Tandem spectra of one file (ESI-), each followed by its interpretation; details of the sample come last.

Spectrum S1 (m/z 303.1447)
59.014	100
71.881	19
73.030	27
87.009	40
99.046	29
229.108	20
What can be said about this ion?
Ion formula C14H23O7-; adduct and structure open. RT = 1.1 min Energy setting: 30.
Peak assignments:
  229.108 = C11H17O5- loss of C3H6O2
  99.046 = C5H7O2-
  87.009 = C3H3O3-
  73.030 = C3H5O2-
  59.014 = C2H3O2-

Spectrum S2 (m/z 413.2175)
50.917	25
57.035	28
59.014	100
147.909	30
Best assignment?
Ion formula C21H33O8-; adduct and structure open. RT = 1.1 min Energy setting: 30.
Peak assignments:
  59.014 = C2H3O2-
  57.035 = C3H5O-

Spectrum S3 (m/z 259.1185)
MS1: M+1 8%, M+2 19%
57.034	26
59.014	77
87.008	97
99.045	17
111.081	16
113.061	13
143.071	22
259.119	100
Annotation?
Ion formula C12H19O6-; adduct and structure open. RT = 1.1 min Energy setting: 30.
Peak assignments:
  259.119 = precursor
  143.071 = C7H11O3-
  113.061 = C6H9O2-
  111.081 = C7H11O-
  99.045 = C5H7O2-
  87.008 = C3H3O3-
  59.014 = C2H3O2-
  57.034 = C3H5O-

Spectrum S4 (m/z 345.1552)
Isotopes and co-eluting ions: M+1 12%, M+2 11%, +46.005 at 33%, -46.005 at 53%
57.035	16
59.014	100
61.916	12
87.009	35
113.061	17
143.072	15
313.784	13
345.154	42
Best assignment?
Ion formula C16H25O8-; adduct and structure open. RT = 1.1 min Energy setting: 30.
Peak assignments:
  345.154 = precursor
  143.072 = C7H11O3-
  113.061 = C6H9O2-
  87.009 = C3H3O3-
  59.014 = C2H3O2-
  57.035 = C3H5O-

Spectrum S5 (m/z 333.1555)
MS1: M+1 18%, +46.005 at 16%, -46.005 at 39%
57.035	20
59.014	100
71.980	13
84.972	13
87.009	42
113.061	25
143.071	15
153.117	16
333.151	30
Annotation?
Ion formula C15H25O8-; adduct and structure open. RT = 1.1 min Energy setting: 30.
Peak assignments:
  143.071 = C7H11O3-
  113.061 = C6H9O2-
  87.009 = C3H3O3-
  59.014 = C2H3O2-
  57.035 = C3H5O-

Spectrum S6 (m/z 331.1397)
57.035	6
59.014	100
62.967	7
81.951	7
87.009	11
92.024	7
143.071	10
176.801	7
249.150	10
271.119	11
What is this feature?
Ion formula C15H23O8-; adduct and structure open. RT = 1.1 min Energy setting: 30.
Peak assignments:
  271.119 = C13H19O6- loss of C2H4O2
  143.071 = C7H11O3-
  87.009 = C3H3O3-
  59.014 = C2H3O2-
  57.035 = C3H5O-

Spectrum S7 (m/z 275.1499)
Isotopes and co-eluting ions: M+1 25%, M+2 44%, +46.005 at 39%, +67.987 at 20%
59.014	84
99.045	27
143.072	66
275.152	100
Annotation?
Ion formula C13H23O6-; adduct and structure open. RT = 1.1 min Energy setting: 30.
Peak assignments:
  275.152 = precursor
  143.072 = C7H11O3-
  99.045 = C5H7O2-
  59.014 = C2H3O2-

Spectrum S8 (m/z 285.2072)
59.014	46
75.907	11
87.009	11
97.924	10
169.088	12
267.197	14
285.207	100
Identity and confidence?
Ion formula C16H29O4-; adduct and structure open. RT = 1.1 min Energy setting: 30.
Peak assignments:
  285.207 = precursor
  267.197 = C16H27O3- loss of H2O
  169.088 = C9H13O3-
  87.009 = C3H3O3-
  59.014 = C2H3O2-

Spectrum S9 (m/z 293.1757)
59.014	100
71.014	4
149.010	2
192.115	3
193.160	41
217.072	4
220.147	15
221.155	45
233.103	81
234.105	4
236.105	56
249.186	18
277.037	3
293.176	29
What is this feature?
C17H25O4-; most likely C17H26O4 as [M-H]-. No structure assigned. RT = 1.1 min Energy setting: 30.
Peak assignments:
  293.176 = precursor
  249.186 = C16H25O2- loss of CO2
  236.105 = C13H16O4-•
  221.155 = C14H21O2- loss of C3H4O2
  220.147 = C14H20O2-•
  193.160 = C13H21O-
  59.014 = C2H3O2-
Possible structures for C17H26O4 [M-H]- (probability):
  CC(C)(C)C1=CC(O)(CCC(=O)O)C=C(C(C)(C)C)C1=O, p=0.24
  (3,5-ditert-butyl-4-hydroxyphenyl) 3-hydroxypropanoate, CC(C)(C)c1cc(OC(=O)CCO)cc(C(C)(C)C)c1O, p=0.04
  CCOC(=O)C1=CC(O)(C(C)(C)C)C(=O)C(C(C)(C)C)=C1, p=0.03
  none of these, p=0.69

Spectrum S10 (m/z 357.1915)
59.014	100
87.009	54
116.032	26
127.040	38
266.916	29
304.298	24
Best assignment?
Ion formula C18H29O7-; adduct and structure open. RT = 1.1 min Energy setting: 30.
Peak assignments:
  127.040 = C6H7O3-
  87.009 = C3H3O3-
  59.014 = C2H3O2-

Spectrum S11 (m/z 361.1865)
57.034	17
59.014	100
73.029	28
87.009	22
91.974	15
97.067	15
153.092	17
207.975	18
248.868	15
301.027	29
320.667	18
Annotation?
Ion formula C17H29O8-; adduct and structure open. RT = 1.2 min Energy setting: 30.
Peak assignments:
  153.092 = C9H13O2-
  97.067 = C6H9O-
  87.009 = C3H3O3-
  73.029 = C3H5O2-
  59.014 = C2H3O2-
  57.034 = C3H5O-

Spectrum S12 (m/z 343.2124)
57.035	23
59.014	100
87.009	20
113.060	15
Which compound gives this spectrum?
Ion formula C18H31O6-; adduct and structure open. RT = 1.2 min Energy setting: 30.
Peak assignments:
  113.060 = C6H9O2-
  87.009 = C3H3O3-
  59.014 = C2H3O2-
  57.035 = C3H5O-

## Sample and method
Source: Caenorhabditis elegans
Mass spectrometer: Thermo Orbitrap ID-X Tribrid
Study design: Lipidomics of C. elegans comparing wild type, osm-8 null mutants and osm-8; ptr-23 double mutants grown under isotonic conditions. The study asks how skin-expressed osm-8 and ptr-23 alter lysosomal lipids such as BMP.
Material: whole worms (day 1 adults)
Method: negative mode lipidomics, C18
Time: day 1 adult
Medium: NGM plates with OP50, 51 mM NaCl
Genotype: osm-8(dr170) mutant
Study: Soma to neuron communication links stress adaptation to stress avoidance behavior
